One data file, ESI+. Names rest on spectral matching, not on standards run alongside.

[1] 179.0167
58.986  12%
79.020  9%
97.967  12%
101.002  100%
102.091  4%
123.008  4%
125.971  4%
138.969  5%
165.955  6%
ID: Composition C4H12NaO2S2+; not identified further. This ion alone may not settle the call. RT 1.6 min.

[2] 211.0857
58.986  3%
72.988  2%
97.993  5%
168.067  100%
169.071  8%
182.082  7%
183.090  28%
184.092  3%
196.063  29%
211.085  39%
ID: [M+H]+, C13H10N2O, Cn1c2cccc(=O)c-2nc2ccccc21, Pyocyanin [level 2]. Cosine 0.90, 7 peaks. RT 1.1 min.

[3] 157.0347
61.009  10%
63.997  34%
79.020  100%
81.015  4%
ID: Composition C4H13O2S2+; not identified further. RT 1.5 min.

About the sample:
Mass spectrometer: impact
Preparation in this study: Cultures extracted with 1:1 ethyl acetate/methanol, dried, resuspended in methanol with glycocholic acid, diluted 10-fold. Bruker Maxis II qTOF, Agilent UPLC, Kinetex C18, 9 min water-acetonitrile gradient with 0.1% formic acid, positive mode data-dependent MS/MS.
Material: Pseudomonas aeruginosa secondary metabolite standards (PA mix)
Run type: standard
Data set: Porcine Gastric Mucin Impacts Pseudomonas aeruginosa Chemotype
